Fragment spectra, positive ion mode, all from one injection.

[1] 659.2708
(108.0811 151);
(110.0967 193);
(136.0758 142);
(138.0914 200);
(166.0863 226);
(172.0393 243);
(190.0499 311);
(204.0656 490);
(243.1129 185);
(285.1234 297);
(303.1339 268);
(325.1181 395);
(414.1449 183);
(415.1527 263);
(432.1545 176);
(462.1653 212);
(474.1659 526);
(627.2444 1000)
Level 3: related to the [M+H]+ ion of Ep-PxB-6, C=CC1=C(C)C(=Cc2[nH]c(C3c4[nH]c(Cc5[nH]c(C=O)c(C)c5CCO)c(C)c4C(=O)C3C(=O)OC)c(CCC(=O)O)c2C)NC1=O, with +O (+15.9949 Da). 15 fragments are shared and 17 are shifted. That gives C35H38N4O9 ([M+H]+). Probably an extra oxygen (hydroxylated or oxidized form); the site is not known. The link is tentative. Energy setting: 27.5.
Annotated peaks: 136.0758: C8H10NO+; 138.0914: C8H12NO+; 166.0863: C9H12NO2+; 172.0393: C10H6NO2+; 190.0499: C10H8NO3+; 204.0656: C11H10NO3+; 243.1129: C14H15N2O2+; 285.1234: C16H17N2O3+; 303.1339: C16H19N2O4+; 325.1181: C18H17N2O4+; 414.1449: C24H20N3O4+; 415.1527: C24H21N3O4+•; 432.1545: C21H24N2O8+•; 462.1653: C25H24N3O6+; 474.1659: C26H24N3O6+; 627.2444: C34H35N4O8+ (loss of CH4O)

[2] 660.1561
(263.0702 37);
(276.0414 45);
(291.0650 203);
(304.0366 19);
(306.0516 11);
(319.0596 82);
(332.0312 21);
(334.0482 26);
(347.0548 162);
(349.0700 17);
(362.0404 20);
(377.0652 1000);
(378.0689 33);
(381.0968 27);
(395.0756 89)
Unassigned. Energy setting: 27.5.

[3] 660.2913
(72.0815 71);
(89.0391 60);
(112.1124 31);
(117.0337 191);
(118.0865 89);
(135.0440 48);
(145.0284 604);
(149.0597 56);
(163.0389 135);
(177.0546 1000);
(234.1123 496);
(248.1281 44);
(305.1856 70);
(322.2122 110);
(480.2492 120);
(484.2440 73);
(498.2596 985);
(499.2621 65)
Likely formula C36H41N3O9 ([M+H]+, ion C36H42N3O9+). Class: Cinnamic acids and derivatives. (p = 0.94). Energy setting: 27.5.
Annotated peaks: 72.0815: C4H10N+; 89.0391: C7H5+; 117.0337: C8H5O+; 118.0865: C5H12NO2+; 135.0440: C8H7O2+; 145.0284: C9H5O2+; 149.0597: C9H9O2+; 163.0389: C9H7O3+; 177.0546: C10H9O3+; 234.1123: C13H16NO3+; 248.1281: C14H18NO3+; 305.1856: C17H25N2O3+; 322.2122: C17H28N3O3+; 480.2492: C27H34N3O5+; 484.2440: C26H34N3O6+; 498.2596: C27H36N3O6+
Chance of each structure for C36H41N3O9 [M+H]+: 17% COc1cc(C=CC(=O)NCCCCN(CCCNC(=O)C=Cc2ccc(O)c(OC)c2)C(=O)C=Cc2ccc(O)c(O)c2)ccc1O (in silico); 83% none of these

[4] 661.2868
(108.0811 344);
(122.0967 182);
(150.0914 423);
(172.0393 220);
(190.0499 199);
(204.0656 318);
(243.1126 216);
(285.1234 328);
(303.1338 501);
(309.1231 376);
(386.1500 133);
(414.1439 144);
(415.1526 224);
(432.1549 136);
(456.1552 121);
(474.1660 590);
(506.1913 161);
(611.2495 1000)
Likely formula C35H40N4O9 ([M+H]+, ion C35H41N4O9+). Class: Tetrapyrroles and derivatives. (p = 0.99). Energy setting: 27.5.
Annotated peaks: 108.0811: C7H10N+; 122.0967: C8H12N+; 150.0914: C9H12NO+; 172.0393: C10H6NO2+; 190.0499: C10H8NO3+; 204.0656: C11H10NO3+; 243.1126: C14H15N2O2+; 285.1234: C16H17N2O3+; 303.1338: C16H19N2O4+; 309.1231: C18H17N2O3+; 386.1500: C23H20N3O3+; 414.1439: C21H22N2O7+•; 415.1526: C24H21N3O4+•; 432.1549: C24H22N3O5+; 456.1552: C26H22N3O5+; 474.1660: C26H24N3O6+; 506.1913: C27H28N3O7+; 611.2495: C34H35N4O7+ (loss of CH6O2)
Chance of each structure for C35H40N4O9 [M+H]+: 20% CCc1c(Cc2[nH]c3c(c2C)C(=O)C(C(=O)OC)C3c2[nH]c(C=C3NC(=O)C(C(O)CO)=C3C)c(C)c2CCC(=O)O)[nH]c(C=O)c1C (in silico); 80% none of these

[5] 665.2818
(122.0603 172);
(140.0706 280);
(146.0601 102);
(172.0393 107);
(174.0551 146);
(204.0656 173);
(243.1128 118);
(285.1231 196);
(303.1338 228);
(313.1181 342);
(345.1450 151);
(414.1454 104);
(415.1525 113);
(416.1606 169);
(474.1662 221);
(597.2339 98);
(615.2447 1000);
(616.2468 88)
Likely formula C34H40N4O10 ([M+H]+, ion C34H41N4O10+). Class: Tetrapyrroles and derivatives. (p = 0.97). Energy setting: 27.5.
Annotated peaks: 122.0603: C7H8NO+; 140.0706: C7H10NO2+; 146.0601: C9H8NO+; 172.0393: C10H6NO2+; 174.0551: C10H8NO2+; 204.0656: C11H10NO3+; 243.1128: C14H15N2O2+; 285.1231: C16H17N2O3+; 303.1338: C16H19N2O4+; 313.1181: C17H17N2O4+; 345.1450: C18H21N2O5+; 414.1454: C24H20N3O4+; 415.1525: C24H21N3O4+•; 416.1606: C24H22N3O4+; 474.1662: C26H24N3O6+; 597.2339: C33H33N4O7+ (loss of CH8O3); 615.2447: C33H35N4O8+ (loss of CH6O2)

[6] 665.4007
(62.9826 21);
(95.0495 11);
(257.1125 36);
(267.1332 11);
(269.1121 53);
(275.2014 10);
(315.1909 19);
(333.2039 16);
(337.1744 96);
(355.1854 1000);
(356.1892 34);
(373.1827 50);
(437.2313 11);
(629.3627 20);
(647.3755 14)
No confident match or formula. Energy setting: 27.5.

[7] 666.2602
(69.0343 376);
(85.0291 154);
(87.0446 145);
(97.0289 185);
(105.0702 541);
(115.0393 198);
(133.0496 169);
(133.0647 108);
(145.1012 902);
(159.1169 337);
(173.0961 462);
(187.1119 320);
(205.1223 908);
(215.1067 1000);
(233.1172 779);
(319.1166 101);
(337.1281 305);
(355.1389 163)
Likely formula C28H40O17 ([M+NH4]+, ion C28H44NO17+). (p = 0.97). Energy setting: 27.5.
Annotated peaks: 69.0343: C4H5O+; 85.0291: C4H5O2+; 87.0446: C4H7O2+; 97.0289: C5H5O2+; 105.0702: C8H9+; 115.0393: C5H7O3+; 133.0496: C5H9O4+; 133.0647: C9H9O+; 145.1012: C11H13+; 159.1169: C12H15+; 173.0961: C12H13O+; 187.1119: C13H15O+; 205.1223: C13H17O2+; 215.1067: C14H15O2+; 233.1172: C14H17O3+; 337.1281: C17H21O7+; 355.1389: C17H23O8+

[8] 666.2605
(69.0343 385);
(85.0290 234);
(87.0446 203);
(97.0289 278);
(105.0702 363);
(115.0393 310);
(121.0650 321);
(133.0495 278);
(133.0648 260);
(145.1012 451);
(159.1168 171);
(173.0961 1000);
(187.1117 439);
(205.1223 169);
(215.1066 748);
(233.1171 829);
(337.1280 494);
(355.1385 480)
Likely formula C28H40O17 ([M+NH4]+, ion C28H44NO17+). (p = 0.97). Energy setting: 27.5.
Annotated peaks: 69.0343: C4H5O+; 85.0290: C4H5O2+; 87.0446: C4H7O2+; 97.0289: C5H5O2+; 105.0702: C8H9+; 115.0393: C5H7O3+; 121.0650: C8H9O+; 133.0495: C5H9O4+; 133.0648: C9H9O+; 145.1012: C11H13+; 159.1168: C12H15+; 173.0961: C12H13O+; 187.1117: C13H15O+; 205.1223: C13H17O2+; 215.1066: C14H15O2+; 233.1171: C14H17O3+; 337.1280: C17H21O7+; 355.1385: C17H23O8+

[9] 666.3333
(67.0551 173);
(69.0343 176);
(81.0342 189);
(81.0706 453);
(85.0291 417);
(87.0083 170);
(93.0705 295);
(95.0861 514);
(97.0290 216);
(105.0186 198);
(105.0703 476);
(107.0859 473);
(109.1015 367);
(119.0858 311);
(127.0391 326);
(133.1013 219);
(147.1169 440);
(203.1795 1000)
Likely formula C30H48O15 ([M+NH4]+, ion C30H52NO15+). (p = 0.98). Energy setting: 27.5.
Annotated peaks: 67.0551: C5H7+; 69.0343: C4H5O+; 81.0342: C5H5O+; 81.0706: C6H9+; 85.0291: C4H5O2+; 87.0083: C3H3O3+; 93.0705: C7H9+; 95.0861: C7H11+; 97.0290: C5H5O2+; 105.0186: C3H5O4+; 105.0703: C8H9+; 107.0859: C8H11+; 109.1015: C8H13+; 119.0858: C9H11+; 127.0391: C6H7O3+; 133.1013: C10H13+; 147.1169: C11H15+; 203.1795: C15H23+

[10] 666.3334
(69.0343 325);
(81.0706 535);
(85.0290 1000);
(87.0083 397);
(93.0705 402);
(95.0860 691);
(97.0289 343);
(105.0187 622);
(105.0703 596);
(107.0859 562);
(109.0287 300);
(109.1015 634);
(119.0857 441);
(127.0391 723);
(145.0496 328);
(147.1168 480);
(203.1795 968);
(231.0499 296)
Likely formula C30H48O15 ([M+NH4]+, ion C30H52NO15+). (p = 0.98). Energy setting: 27.5.
Annotated peaks: 69.0343: C4H5O+; 81.0706: C6H9+; 85.0290: C4H5O2+; 87.0083: C3H3O3+; 93.0705: C7H9+; 95.0860: C7H11+; 97.0289: C5H5O2+; 105.0187: C3H5O4+; 105.0703: C8H9+; 107.0859: C8H11+; 109.0287: C6H5O2+; 109.1015: C8H13+; 119.0857: C9H11+; 127.0391: C6H7O3+; 145.0496: C6H9O4+; 147.1168: C11H15+; 203.1795: C15H23+; 231.0499: C9H11O7+

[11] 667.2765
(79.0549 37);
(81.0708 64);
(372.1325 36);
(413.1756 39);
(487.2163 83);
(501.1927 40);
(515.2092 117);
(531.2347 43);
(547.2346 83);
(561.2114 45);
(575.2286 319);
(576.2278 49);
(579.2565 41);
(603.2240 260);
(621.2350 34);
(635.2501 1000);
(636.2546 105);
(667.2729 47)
Likely formula C37H38N4O8 ([M+H]+, ion C37H39N4O8+). Class: Tetrapyrroles and derivatives. (p = 0.95). Energy setting: 27.5.
Annotated peaks: 81.0708: C6H9+; 487.2163: C36H27N2+; 515.2092: C32H27N4O3+; 575.2286: C34H31N4O5+ (loss of C3H8O3); 603.2240: C35H31N4O6+ (loss of C2H8O2); 635.2501: C36H35N4O7+ (loss of CH4O); 667.2729: C37H39N4O8+ (precursor)

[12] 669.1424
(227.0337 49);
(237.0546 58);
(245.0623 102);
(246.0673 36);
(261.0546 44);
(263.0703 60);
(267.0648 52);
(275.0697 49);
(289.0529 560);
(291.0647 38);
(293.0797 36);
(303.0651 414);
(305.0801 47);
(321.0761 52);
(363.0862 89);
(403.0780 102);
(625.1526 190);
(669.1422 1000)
Not annotated. Energy setting: 27.5.

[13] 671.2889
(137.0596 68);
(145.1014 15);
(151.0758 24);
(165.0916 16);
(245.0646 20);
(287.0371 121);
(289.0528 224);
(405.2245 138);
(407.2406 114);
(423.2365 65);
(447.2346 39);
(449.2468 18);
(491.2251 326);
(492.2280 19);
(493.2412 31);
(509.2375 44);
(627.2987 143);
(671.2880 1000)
Likely formula C30H48O15 ([M+Na]+, ion C30H48NaO15+). (p = 0.94). Energy setting: 27.5.
Annotated peaks: 137.0596: C8H9O2+; 145.1014: C11H13+; 151.0758: C9H11O2+; 165.0916: C10H13O2+; 287.0371: C9H12NaO9+; 289.0528: C9H14NaO9+; 405.2245: C21H34NaO6+; 407.2406: C21H36NaO6+; 423.2365: C21H36NaO7+; 447.2346: C23H36NaO7+; 491.2251: C24H36NaO9+; 493.2412: C24H38NaO9+; 509.2375: C24H38NaO10+; 627.2987: C29H48NaO13+ (loss of CO2); 671.2880: C30H48NaO15+ (precursor)

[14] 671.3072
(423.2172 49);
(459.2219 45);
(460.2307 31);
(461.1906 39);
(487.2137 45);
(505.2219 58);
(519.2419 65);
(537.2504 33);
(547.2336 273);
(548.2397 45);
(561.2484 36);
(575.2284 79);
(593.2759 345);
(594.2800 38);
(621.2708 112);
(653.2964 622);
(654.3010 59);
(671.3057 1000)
Likely formula C37H42N4O8 ([M+H]+, ion C37H43N4O8+). Class: Tetrapyrroles and derivatives. (p = 0.94). Energy setting: 27.5.
Annotated peaks: 461.1906: C35H25O+; 505.2219: C30H33O7+; 519.2419: C34H33NO4+•; 547.2336: C32H35O8+; 561.2484: C33H37O8+; 575.2284: C34H31N4O5+ (loss of C3H12O3); 593.2759: C35H37N4O5+ (loss of C2H6O3); 621.2708: C36H37N4O6+ (loss of CH6O2); 653.2964: C37H41N4O7+ (loss of H2O); 671.3057: C37H43N4O8+ (precursor)
Chance of each structure for C37H42N4O8 [M+H]+: 23% CCC1c2cc3[nH]c(c(C(=O)C(=O)OC)c4nc(cc5[nH]c(cc(n2)C1C)c(C(C)=O)c5C)C(C)C4CCC(=O)OC)c(C(=O)OC)c3C; 77% none of these

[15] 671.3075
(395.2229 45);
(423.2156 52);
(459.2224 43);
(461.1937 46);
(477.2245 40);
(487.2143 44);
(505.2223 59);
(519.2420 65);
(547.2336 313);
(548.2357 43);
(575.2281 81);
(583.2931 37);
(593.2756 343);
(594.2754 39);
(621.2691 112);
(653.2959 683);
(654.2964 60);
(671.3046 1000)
Likely formula C37H42N4O8 ([M+H]+, ion C37H43N4O8+). Class: Tetrapyrroles and derivatives. (p = 0.94). Energy setting: 27.5.
Annotated peaks: 461.1937: C23H29N2O8+; 477.2245: C24H33N2O8+; 505.2223: C30H33O7+; 547.2336: C32H35O8+; 575.2281: C34H31N4O5+ (loss of C3H12O3); 583.2931: C34H39N4O5+ (loss of C3H4O3); 593.2756: C35H37N4O5+ (loss of C2H6O3); 653.2959: C37H41N4O7+ (loss of H2O); 671.3046: C37H43N4O8+ (precursor)
Chance of each structure for C37H42N4O8 [M+H]+: 23% CCC1c2cc3[nH]c(c(C(=O)C(=O)OC)c4nc(cc5[nH]c(cc(n2)C1C)c(C(C)=O)c5C)C(C)C4CCC(=O)OC)c(C(=O)OC)c3C; 77% none of these

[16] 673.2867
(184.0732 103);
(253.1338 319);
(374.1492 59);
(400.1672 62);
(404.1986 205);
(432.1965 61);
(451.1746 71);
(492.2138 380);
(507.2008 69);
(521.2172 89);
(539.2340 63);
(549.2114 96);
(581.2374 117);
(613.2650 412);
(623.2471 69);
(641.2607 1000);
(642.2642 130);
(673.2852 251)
Likely formula C36H40N4O9 ([M+H]+, ion C36H41N4O9+). Class: Tetrapyrroles and derivatives. (p = 0.95). Energy setting: 27.5.
Annotated peaks: 184.0732: C9H12O4+•; 253.1338: C16H17N2O+; 374.1492: C22H20N3O3+; 432.1965: C30H26NO2+; 492.2138: C27H30N3O6+; 521.2172: C30H33O8+; 581.2374: C30H35N3O9+•; 613.2650: C34H37N4O7+ (loss of C2H4O2); 641.2607: C35H37N4O8+ (loss of CH4O); 673.2852: C36H41N4O9+ (precursor)

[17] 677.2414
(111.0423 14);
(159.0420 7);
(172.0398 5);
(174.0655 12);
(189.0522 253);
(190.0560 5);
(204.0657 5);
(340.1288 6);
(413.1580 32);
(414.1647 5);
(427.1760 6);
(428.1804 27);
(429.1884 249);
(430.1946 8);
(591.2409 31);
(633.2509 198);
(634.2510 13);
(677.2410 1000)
Likely formula C31H42O15 ([M+Na]+, ion C31H42NaO15+). Class: Lignan glycosides. (p = 0.96). Energy setting: 27.5.
Annotated peaks: 111.0423: C4H8NaO2+; 189.0522: C9H10NaO3+; 413.1580: C21H26NaO7+; 428.1804: C22H29NaO7+•; 429.1884: C22H30NaO7+; 591.2409: C28H40NaO12+ (loss of C3H2O3); 633.2509: C30H42NaO13+ (loss of CO2); 677.2410: C31H42NaO15+ (precursor)

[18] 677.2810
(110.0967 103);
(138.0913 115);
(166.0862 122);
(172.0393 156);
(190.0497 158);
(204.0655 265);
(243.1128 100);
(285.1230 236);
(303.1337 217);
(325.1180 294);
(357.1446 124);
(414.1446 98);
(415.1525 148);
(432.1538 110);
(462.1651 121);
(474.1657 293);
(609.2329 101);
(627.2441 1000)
Likely formula C35H40N4O10 ([M+H]+, ion C35H41N4O10+). Class: Tetrapyrroles and derivatives. (p = 0.98). Energy setting: 27.5.
Annotated peaks: 110.0967: C7H12N+; 138.0913: C8H12NO+; 166.0862: C9H12NO2+; 172.0393: C10H6NO2+; 190.0497: C10H8NO3+; 204.0655: C11H10NO3+; 243.1128: C14H15N2O2+; 285.1230: C16H17N2O3+; 303.1337: C16H19N2O4+; 325.1180: C18H17N2O4+; 357.1446: C19H21N2O5+; 414.1446: C24H20N3O4+; 415.1525: C24H21N3O4+•; 432.1538: C21H24N2O8+•; 462.1651: C22H26N2O9+•; 474.1657: C26H24N3O6+; 609.2329: C31H35N3O10+•; 627.2441: C34H35N4O8+ (loss of CH6O2)

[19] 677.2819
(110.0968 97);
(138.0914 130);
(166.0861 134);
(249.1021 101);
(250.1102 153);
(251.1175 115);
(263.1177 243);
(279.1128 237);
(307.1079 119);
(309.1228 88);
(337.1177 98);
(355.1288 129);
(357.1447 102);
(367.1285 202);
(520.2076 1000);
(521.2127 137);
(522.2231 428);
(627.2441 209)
Likely formula C35H40N4O10 ([M+H]+, ion C35H41N4O10+). Class: Tetrapyrroles and derivatives. (p = 0.90). Energy setting: 27.5.
Annotated peaks: 110.0968: C7H12N+; 138.0914: C8H12NO+; 166.0861: C9H12NO2+; 249.1021: C16H13N2O+; 250.1102: C16H14N2O+•; 251.1175: C16H15N2O+; 263.1177: C17H15N2O+; 279.1128: C17H15N2O2+; 307.1079: C18H15N2O3+; 309.1228: C18H17N2O3+; 337.1177: C19H17N2O4+; 355.1288: C19H19N2O5+; 357.1447: C19H21N2O5+; 367.1285: C20H19N2O5+; 520.2076: C28H30N3O7+; 522.2231: C28H32N3O7+; 627.2441: C34H35N4O8+ (loss of CH6O2)

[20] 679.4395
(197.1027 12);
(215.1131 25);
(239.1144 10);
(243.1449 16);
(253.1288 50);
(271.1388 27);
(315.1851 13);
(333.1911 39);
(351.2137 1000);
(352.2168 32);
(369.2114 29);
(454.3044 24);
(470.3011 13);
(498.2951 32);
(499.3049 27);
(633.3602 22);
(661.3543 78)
No confident match or formula. Energy setting: 27.5.

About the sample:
Source given for the study: Rostellularia procumbens
Acquired on: Q Exactive
Title: Reference metabolome of Rostellularia procumbens, several tissues, redundant spectra removed
